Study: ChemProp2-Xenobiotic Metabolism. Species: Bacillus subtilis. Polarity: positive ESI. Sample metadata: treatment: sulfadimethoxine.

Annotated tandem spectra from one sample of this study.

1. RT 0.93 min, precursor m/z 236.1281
236.1310|83 (C13H18NO3+ precursor)
208.1169|86
190.1228|999 (C12H16NO+ (loss of CH2O2))
172.1120|145 (C12H14N+ (loss of CH2O2 + H2O))
163.0948|61
145.0846|26
121.0845|278
120.0811|197 (C8H10N+ (loss of C5H8O3))
119.0733|250 (C8H9N+•)
91.0546|67 (C7H7+ (loss of C6H11NO3))
87.0684|49
87.0557|26
70.0658|44 (C4H8N+ (loss of C9H10O3))
60.0450|69 (C2H6NO+ (loss of C11H12O2))
Call: C13H18NO3+; most likely C13H17NO3 as [M+H]+. No structure assigned. Class: Carboxylic acids and derivatives.
Possible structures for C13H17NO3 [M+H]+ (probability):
  CC(=O)C(C)NC(Cc1ccccc1)C(=O)O (in silico) (0.19)
  not listed (0.81)

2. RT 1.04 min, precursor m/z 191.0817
191.0816|235 (C10H11N2O2+ precursor)
174.0549|113 (C10H8NO2+ (loss of NH3))
146.0601|999 (C9H8NO+ (loss of CH3NO))
120.0810|28
Call: The ion is C10H11N2O2+.

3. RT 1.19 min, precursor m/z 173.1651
173.1644|42 (C9H21N2O+ precursor)
167.9508|35
149.9406|368
131.9300|125
108.9143|21
95.0609|55
91.0548|33
90.9038|176
86.0970|999 (C5H12N+ (loss of C4H9NO))
60.0815|89 (C3H10N+ (loss of C6H11NO))
Call: C9H21N2O+; most likely C9H20N2O as [M+H]+. No structure assigned. Class: Carboxylic acids and derivatives.

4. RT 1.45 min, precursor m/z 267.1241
267.1243|999 (C15H15N4O+ precursor)
250.0970|37
240.1144|16 (C14H14N3O+ (loss of HCN))
222.1679|20
221.0338|13
217.0979|13
199.0869|38 (C12H11N2O+ (loss of C3H4N2))
187.0867|25 (C11H11N2O+ (loss of C4H4N2))
173.0709|115 (C10H9N2O+ (loss of C5H6N2))
158.0600|116 (C10H8NO+ (loss of C5H7N3))
131.0493|17 (C9H7O+ (loss of C6H8N4))
118.0417|26 (C8H6O+•)
81.0453|27 (C4H5N2+ (loss of C11H10N2O))
70.0658|13 (C4H8N+ (loss of C11H7N3O))
Call: The ion is C15H15N4O+.
Possible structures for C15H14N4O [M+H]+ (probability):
  2-[2-(1H-imidazol-5-yl)ethyliminomethyl]quinolin-8-ol, Oc1cccc2ccc(C=NCCc3cnc[nH]3)nc12 (0.18)
  not listed (0.82)

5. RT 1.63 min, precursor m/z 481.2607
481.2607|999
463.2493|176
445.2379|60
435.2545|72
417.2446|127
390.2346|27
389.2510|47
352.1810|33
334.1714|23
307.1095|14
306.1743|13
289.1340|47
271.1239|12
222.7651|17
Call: Unknown.

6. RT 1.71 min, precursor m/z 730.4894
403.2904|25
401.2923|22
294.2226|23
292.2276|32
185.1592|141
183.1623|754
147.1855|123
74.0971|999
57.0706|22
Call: Unknown.

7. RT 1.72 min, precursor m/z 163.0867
163.0866|216 (C9H11N2O+ precursor)
146.0601|999 (C9H8NO+ (loss of NH3))
146.0252|24
145.0760|50 (C9H9N2+ (loss of H2O))
139.9822|192
136.0758|30
116.9665|84
80.9456|63
Call: The ion is C9H11N2O+.

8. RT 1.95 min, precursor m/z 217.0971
217.1000|280 (C12H13N2O2+ precursor)
193.0610|107
173.0809|396
172.1121|741
163.0502|999 (C8H7N2O2+ (loss of C4H6))
155.0703|549
146.0237|321
129.0547|101
120.0810|307 (C8H10N+ (loss of C4H3NO2))
111.0444|370 (C6H7O2+ (loss of C6H6N2))
101.0601|107 (C5H9O2+ (loss of C7H4N2))
83.0497|139 (C5H7O+ (loss of C7H6N2O))
70.0658|694 (C4H8N+ (loss of C8H5NO2))
55.0549|127 (C4H7+ (loss of C8H6N2O2))
Call: The ion is C12H13N2O2+. Another ion of the same compound would help confirm this.

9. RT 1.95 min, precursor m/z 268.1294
183.0923|36
183.0764|91 (C8H11N2O3+ (loss of C4H7NO))
173.0921|703 (C7H13N2O3+ (loss of C5H5NO))
155.0814|172 (C7H11N2O2+ (loss of C5H7NO2))
127.0867|999 (C6H11N2O+ (loss of C6H7NO3))
98.0602|40 (C5H8NO+ (loss of C7H10N2O3))
87.0445|24
86.0968|21
86.0605|400 (C4H8NO+ (loss of C8H10N2O3))
85.0402|69 (C3H5N2O+ (loss of C9H13NO3))
84.0812|60 (C5H10N+ (loss of C7H8N2O4))
Call: Best ion formula, uncertain: C12H18N3O4+.
Possible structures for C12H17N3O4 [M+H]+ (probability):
  CCCC1NC(=O)N(CC(=O)N2CCCC2=O)C1=O (in silico) (0.16)
  not listed (0.84)

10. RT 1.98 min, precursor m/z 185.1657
185.1648|120 (C10H21N2O+ precursor)
157.1335|34
140.1434|999 (C9H18N+ (loss of CH3NO))
140.1074|110 (C8H14NO+ (loss of C2H7N))
114.0916|67 (C6H12NO+ (loss of C4H9N))
112.1124|73 (C7H14N+ (loss of C3H7NO))
86.0970|384 (C5H12N+ (loss of C5H9NO))
84.0813|43 (C5H10N+ (loss of C5H11NO))
74.0970|262 (C4H12N+ (loss of C6H9NO))
72.0814|231 (C4H10N+ (loss of C6H11NO))
72.0451|40 (C3H6NO+ (loss of C7H15N))
70.0658|33
69.0705|85 (C5H9+ (loss of C5H12N2O))
57.0706|40 (C4H9+ (loss of C6H12N2O))
Call: The ion is C10H21N2O+.

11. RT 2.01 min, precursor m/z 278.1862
278.1862|999 (C15H24N3O2+ precursor)
250.1913|112 (C14H24N3O+ (loss of CO))
248.1379|46
242.1012|48
233.1653|57 (C14H21N2O+ (loss of CH3NO))
222.1238|193 (C11H16N3O2+ (loss of C4H8))
207.1488|43 (C12H19N2O+ (loss of C3H5NO))
205.1702|75 (C13H21N2+ (loss of C2H3NO2))
179.1541|60 (C11H19N2+ (loss of C4H5NO2))
147.0634|61
137.1072|79 (C8H13N2+ (loss of C7H11NO2))
136.1119|51 (C9H14N+ (loss of C6H10N2O2))
120.0810|52 (C8H10N+ (loss of C7H14N2O2))
70.0657|47 (C4H8N+)
Call: Best ion formula, uncertain: C15H24N3O2+.

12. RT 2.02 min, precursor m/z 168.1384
168.1385|368 (C10H18NO+ precursor)
140.1432|180 (C9H18N+ (loss of CO))
140.1268|144
139.9822|206
126.0916|71 (C7H12NO+ (loss of C3H6))
116.9665|294
112.0760|97 (C6H10NO+ (loss of C4H8))
84.0813|999 (C5H10N+ (loss of C5H8O))
81.0705|152 (C6H9+ (loss of C4H9NO))
72.0814|65 (C4H10N+ (loss of C6H8O))
70.0657|190 (C4H8N+ (loss of C6H10O))
67.0549|64 (C5H7+ (loss of C5H11NO))
57.0707|179 (C4H9+ (loss of C6H9NO))
55.0549|71 (C4H7+ (loss of C6H11NO))
Call: The ion is C10H18NO+.

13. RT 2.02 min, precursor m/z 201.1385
201.1388|999 (C13H17N2+ precursor)
183.0919|30
177.9565|44
172.0997|60 (C11H12N2+•)
159.0919|124 (C10H11N2+ (loss of C3H6))
155.9751|50
145.0758|52 (C9H9N2+ (loss of C4H8))
144.0803|56 (C10H10N+ (loss of C3H7N))
132.0809|28 (C9H10N+ (loss of C4H7N))
118.0654|42 (C8H8N+ (loss of C5H9N))
105.0703|39 (C8H9+ (loss of C5H8N2))
88.1128|78
86.0970|442 (C5H12N+ (loss of C8H5N))
69.0704|30 (C5H9+ (loss of C8H8N2))
Call: The ion is C13H17N2+.

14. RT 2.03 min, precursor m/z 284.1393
284.1394|101 (C16H18N3O2+ precursor)
266.1288|579
238.1340|111
170.0601|100 (C11H8NO+ (loss of C5H10N2O))
159.0918|59 (C10H11N2+ (loss of C6H7NO2))
139.0866|73
136.0994|45
132.0810|46 (C9H10N+ (loss of C7H8N2O2))
130.0653|999 (C9H8N+ (loss of C7H10N2O2))
125.0713|24 (C6H9N2O+ (loss of C10H9NO))
121.0760|21
109.0764|52
70.0657|30 (C4H8N+)
Call: Level 3: C16H17N3O2 | [M+H]+ | cyclo(L-Trp-L-Pro) or isomer | O=C1NC(Cc2c[nH]c3ccccc23)C(=O)N2CCCC12. Compound class: Organic acids and derivatives > Carboxylic acids and derivatives.

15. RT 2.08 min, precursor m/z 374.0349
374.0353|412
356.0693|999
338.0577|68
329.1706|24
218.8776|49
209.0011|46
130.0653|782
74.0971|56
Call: No annotation.

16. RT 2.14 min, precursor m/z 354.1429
354.1412|999 (C17H21N3NaO4+ precursor)
236.1212|185
235.1175|163
209.0908|54 (C8H14N2NaO3+ (loss of C9H7NO))
200.7793|59
195.1488|248 (C11H19N2O+ (loss of C6H2NNaO3))
195.1124|185 (C10H15N2O2+ (loss of C7H6NNaO2))
134.0517|67
132.0548|81
107.0604|48 (C6H7N2+)
82.8728|52
74.0971|272 (C4H12N+)
70.0656|79 (C4H8N+)
Call: C17H21N3NaO4+; most likely C17H21N3O4 as [M+Na]+. No structure assigned. Another ion of the same compound would help confirm this.

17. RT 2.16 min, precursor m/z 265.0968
265.0970|999 (C16H13N2O2+ precursor)
247.0867|122 (C16H11N2O+ (loss of H2O))
236.1070|38
219.0924|36 (C15H11N2+ (loss of CH2O2))
207.0921|47 (C14H11N2+ (loss of C2H2O2))
206.0839|146 (C14H10N2+•)
145.0761|130 (C9H9N2+ (loss of C7H4O2))
124.0752|13
121.0651|136 (C8H9O+ (loss of C8H4N2O))
120.0810|14
116.9863|11
91.0547|15 (C7H7+ (loss of C9H6N2O2))
Call: Best ion formula, uncertain: C16H13N2O2+.
Possible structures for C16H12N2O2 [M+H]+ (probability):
  Perlolyrine, OCc1ccc(-c2nccc3c2[nH]c2ccccc23)o1 (0.46)
  [2-(9H-pyrido[3,4-b]indol-1-yl)furan-3-yl]methanol, OCc1ccoc1-c1nccc2c1[nH]c1ccccc12 (0.06)
  not listed (0.48)

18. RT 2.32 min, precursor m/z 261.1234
233.1649|101
216.1386|84
188.1434|222
155.0816|85 (C7H11N2O2+ (loss of C7H6O))
144.0808|84 (C10H10N+ (loss of C4H7NO3))
136.0758|563 (C8H10NO+ (loss of C6H7NO2))
120.0810|999 (C8H10N+ (loss of C6H7NO3))
114.0917|70 (C6H12NO+ (loss of C8H5NO2))
113.0349|44 (C4H5N2O2+ (loss of C10H12O))
107.0495|165 (C7H7O+ (loss of C7H10N2O2))
98.0605|149 (C5H8NO+ (loss of C9H9NO2))
91.0548|51 (C7H7+ (loss of C7H10N2O3))
86.0970|672 (C5H12N+ (loss of C9H5NO3))
70.0658|501 (C4H8N+ (loss of C10H9NO3))
Call: The ion is C14H17N2O3+. Class: Carboxylic acids and derivatives.

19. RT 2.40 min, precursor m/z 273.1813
256.1553|117 (C13H22NO4+ (loss of NH3))
255.1707|83 (C13H23N2O3+ (loss of H2O))
238.1436|70 (C13H20NO3+ (loss of H2O + NH3))
227.1182|69
171.1018|999 (C9H15O3+ (loss of C4H10N2O))
156.1388|54 (C9H18NO+ (loss of C4H7NO3))
154.0856|76 (C8H12NO2+ (loss of C5H13NO2))
153.0909|172 (C9H13O2+ (loss of C4H12N2O2))
125.0962|80 (C8H13O+ (loss of C5H12N2O3))
121.0650|154 (C8H9O+ (loss of C5H16N2O3))
111.0808|83 (C7H11O+ (loss of C6H14N2O3))
107.0859|54 (C8H11+ (loss of C5H14N2O4))
84.0814|103 (C5H10N+ (loss of C8H15NO4))
57.0707|100 (C4H9+)
Call: Best ion formula, uncertain: C13H25N2O4+.

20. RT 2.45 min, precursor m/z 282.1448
264.1115|28
236.1183|24
197.0919|69 (C9H13N2O3+ (loss of C4H7NO))
187.1078|519 (C8H15N2O3+ (loss of C5H5NO))
169.0977|70 (C8H13N2O2+ (loss of C5H7NO2))
141.1024|999 (C7H13N2O+ (loss of C6H7NO3))
98.0966|38
87.0446|23
86.0606|287 (C4H8NO+ (loss of C9H12N2O3))
85.0402|82 (C3H5N2O+ (loss of C10H15NO3))
58.0658|51 (C3H8N+)
Call: C13H20N3O4+; most likely C13H19N3O4 as [M+H]+. No structure assigned.
Possible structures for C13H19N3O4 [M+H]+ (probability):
  CC(C)CC1NC(=O)N(CC(=O)N2CCCC2=O)C1=O (in silico) (0.16)
  not listed (0.84)

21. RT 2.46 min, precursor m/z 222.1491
222.1493|57 (C13H20NO2+ precursor)
176.1440|52
175.9612|23
148.0761|27
138.0914|175 (C8H12NO+ from *NCCc1ccc(O)cc1)
121.0651|999 (C8H9O+ from *CCc1ccc(O)cc1)
105.0702|29
93.0705|40 (C7H9+ (loss of C6H11NO2))
85.0653|56 (C5H9O+ from *C(=O)CCCC)
57.0707|78 (C4H9+ from *CCCC)
Call: Neutral formula C13H19NO2 ([M+H]+); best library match C5:0 Tyramine, SMILES CCCCC(=O)NCCc1ccc(O)cc1.

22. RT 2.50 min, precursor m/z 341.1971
341.1978|999 (C19H25N4O2+ precursor)
324.1716|126 (C19H22N3O2+ (loss of NH3))
256.1086|46 (C14H14N3O2+ (loss of C5H11N))
228.1135|53 (C13H14N3O+ (loss of C6H11NO))
219.1136|74 (C12H15N2O2+ (loss of C7H10N2))
200.1178|153 (C12H14N3+ (loss of C7H11NO2))
196.1164|67
183.1119|56
183.0921|112 (C12H11N2+ (loss of C7H14N2O2))
171.0919|612 (C11H11N2+ (loss of C8H14N2O2))
159.0919|395 (C10H11N2+ (loss of C9H14N2O2))
155.1178|47 (C8H15N2O+ (loss of C11H10N2O))
86.0970|65 (C5H12N+)
74.0969|54 (C4H12N+)
Call: C19H25N4O2+; most likely C19H24N4O2 as [M+H]+. No structure assigned.

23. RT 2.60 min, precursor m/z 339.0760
339.0758|999 (C13H15N4O5S+ precursor)
273.0982|174 (C13H13N4O3+ (loss of H2O2S))
218.0236|57 (C6H8N3O4S+ (loss of C7H7NO))
201.0536|83
184.0064|249 (C7H6NO3S+ (loss of C6H9N3O2))
157.0475|53 (C5H7N3O3+•)
156.0769|487 (C6H10N3O2+ (loss of C7H5NO3S))
155.0689|480 (C6H9N3O2+•)
154.0612|297 (C6H8N3O2+ (loss of C7H7NO3S))
148.0506|122 (C7H6N3O+ (loss of C6H9NO4S))
136.0391|110 (C7H6NO2+)
120.0447|95 (C7H6NO+)
93.0341|68 (C6H5O+)
65.0393|54 (C5H5+)
Call: C13H15N4O5S+; most likely C13H14N4O5S as [M+H]+. No structure assigned. Class: Benzene and substituted derivatives.
Possible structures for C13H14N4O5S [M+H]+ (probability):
  COc1cc(NS(=O)(=O)c2ccc(NC=O)cc2)nc(OC)n1 (0.49)
  COc1cc(OC)nc(NS(=O)(=O)c2ccc(NC=O)cc2)n1 (in silico) (0.06)
  not listed (0.45)

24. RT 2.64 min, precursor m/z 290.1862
290.1858|999 (C16H24N3O2+ precursor)
272.1757|50 (C16H22N3O+ (loss of H2O))
262.1913|241 (C15H24N3O+ (loss of CO))
245.1652|242 (C15H21N2O+ (loss of CH3NO))
219.1483|46
217.1704|43 (C14H21N2+ (loss of C2H3NO2))
207.1487|59 (C12H19N2O+ (loss of C4H5NO))
201.1015|38
191.1187|47 (C11H15N2O+ (loss of C5H9NO))
179.1175|85 (C10H15N2O+ (loss of C6H9NO))
173.0706|82 (C10H9N2O+ (loss of C6H15NO))
131.0858|36 (C10H11+ (loss of C6H13N3O2))
130.0650|33 (C9H8N+ (loss of C7H16N2O2))
91.0546|83 (C7H7+ (loss of C9H17N3O2))
Call: The ion is C16H24N3O2+.

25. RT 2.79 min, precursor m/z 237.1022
237.1019|504 (C15H13N2O+ precursor)
138.0550|796
110.9583|27
110.0604|999 (C6H8NO+ (loss of C9H5N))
Call: The ion is C15H13N2O+. Another ion of the same compound would help confirm this.

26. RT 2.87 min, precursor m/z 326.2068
303.0177|31
271.8738|33
239.1013|41
229.1546|265 (C11H21N2O3+ (loss of C5H7NO))
130.0656|38
115.0870|286 (C5H11N2O+)
86.0967|37
80.9484|36
74.0972|34
72.0815|84 (C4H10N+)
70.0658|999 (C4H8N+)
Call: C16H28N3O4+; most likely C16H27N3O4 as [M+H]+. No structure assigned.
Possible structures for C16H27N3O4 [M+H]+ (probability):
  Pro-Ile-Pro, CCC(C)C(NC(=O)C1CCCN1)C(=O)N1CCCC1C(=O)O (0.07)
  Ile-Pro-Pro, CCC(C)C(N)C(=O)N1CCCC1C(=O)N1CCCC1C(=O)O (0.07)
  Pro-Leu-Pro, CC(C)CC(NC(=O)C1CCCN1)C(=O)N1CCCC1C(=O)O (0.07)
  not listed (0.79)

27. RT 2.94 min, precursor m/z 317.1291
317.1284|397 (C20H17N2O2+ precursor)
299.1556|47
299.1179|628 (C20H15N2O+ (loss of H2O))
272.1427|104
271.1230|999 (C19H15N2+ (loss of CH2O2))
245.1073|845 (C17H13N2+ (loss of C3H4O2))
244.0997|49
145.0754|35
120.0807|38
74.0971|45
Call: The ion is C20H17N2O2+.

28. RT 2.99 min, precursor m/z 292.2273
292.2283|999 (C18H30NO2+ precursor)
275.0830|108
274.2166|324 (C18H28NO+ (loss of H2O))
265.2439|23
264.2073|45
260.2515|25
247.1437|28
246.2230|44 (C17H28N+ (loss of CH2O2))
179.1178|66
137.0712|41
134.0966|45 (C9H12N+ (loss of C9H18O2))
105.0333|29
74.0971|749 (C4H12N+)
57.0706|25
Call: The ion is C18H30NO2+.

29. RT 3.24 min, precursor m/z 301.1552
238.2151|103
229.1352|73
198.1490|101
198.0552|332 (C12H8NO2+ (loss of C5H13NO))
181.0973|824 (C9H13N2O2+ (loss of C8H8O))
158.0968|137 (C11H12N+ (loss of C6H9NO3))
153.1022|613 (C8H13N2O+ (loss of C9H8O2))
130.0863|86 (C6H12NO2+ (loss of C11H9NO))
125.0713|855 (C6H9N2O+ (loss of C11H12O2))
114.0552|92 (C5H8NO2+ (loss of C12H13NO))
86.0970|579 (C5H12N+)
85.0652|112 (C5H9O+)
84.0814|999 (C5H10N+)
70.0658|597 (C4H8N+)
Call: The ion is C17H21N2O3+.

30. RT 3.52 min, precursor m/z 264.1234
246.0903|49
236.1084|35
219.7688|137
166.0860|179 (C9H12NO2+ (loss of C5H6O2))
160.8731|31
147.0431|42
130.0661|36
120.0810|999 (C8H10N+ (loss of C6H8O4))
118.0654|156 (C8H8N+ (loss of C6H10O4))
105.0336|75 (C7H5O+ (loss of C7H13NO3))
71.0498|61 (C4H7O+ (loss of C10H11NO3))
Call: C14H18NO4+; most likely C14H17NO4 as [M+H]+. No structure assigned. Class: Carboxylic acids and derivatives.
Possible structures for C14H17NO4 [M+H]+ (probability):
  2-(2-oxopentanoylamino)-3-phenylpropanoic acid, CCCC(=O)C(=O)NC(Cc1ccccc1)C(=O)O (0.06)
  CC(C)C(=O)C(=O)NC(Cc1ccccc1)C(=O)O (in silico) (0.05)
  2-(4-oxopentanoylamino)-3-phenylpropanoic acid, CC(=O)CCC(=O)NC(Cc1ccccc1)C(=O)O (0.04)
  not listed (0.85)

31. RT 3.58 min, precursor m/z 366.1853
366.1854|857 (C26H24NO+ precursor)
246.1279|952 (C18H16N+ (loss of C8H8O))
218.0496|21
218.0240|41
121.0651|999 (C8H9O+)
103.0544|32
93.0704|99 (C7H9+)
91.0547|44 (C7H7+)
74.0969|33
Call: Best ion formula, uncertain: C26H24NO+.

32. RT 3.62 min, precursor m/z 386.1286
386.1286|999 (C18H20N5O3S+ precursor)
326.1276|52
320.1520|77 (C18H18N5O+ (loss of H2O2S))
317.1282|89
303.3373|54
299.1969|69
299.1191|71
293.0702|88 (C12H13N4O3S+ (loss of C6H7N))
231.1242|386 (C12H15N4O+ (loss of C6H5NO2S))
230.1161|462 (C12H14N4O+•)
229.1084|907 (C12H13N4O+ (loss of C6H7NO2S))
215.0925|53 (C11H11N4O+ (loss of C7H9NO2S))
130.0651|69 (C9H8N+)
74.0970|221 (C4H12N+)
Call: C18H20N5O3S+; most likely C18H19N5O3S as [M+H]+. No structure assigned. Class: Benzene and substituted derivatives.
Possible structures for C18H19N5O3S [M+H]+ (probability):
  Nc1ccc(S(=O)(=O)Nc2nc3ccccc3nc2N2CCOCC2)cc1 (0.11)
  not listed (0.89)

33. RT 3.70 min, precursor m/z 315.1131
315.1126|469 (C20H15N2O2+ precursor)
287.1180|127 (C19H15N2O+ (loss of CO))
269.1073|999 (C19H13N2+ (loss of CH2O2))
243.0927|67 (C17H11N2+ (loss of C3H4O2))
220.0760|45 (C15H10NO+ (loss of C5H5NO))
Call: C20H15N2O2+; most likely C20H14N2O2 as [M+H]+. No structure assigned.
Possible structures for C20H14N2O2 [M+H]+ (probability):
  O=C(O)c1cc2c([nH]c3ccccc32)c(C=Cc2ccccc2)n1 (0.49)
  C=C(c1ccccc1)c1nc(C(=O)O)cc2c1[nH]c1ccccc12 (0.07)
  not listed (0.44)
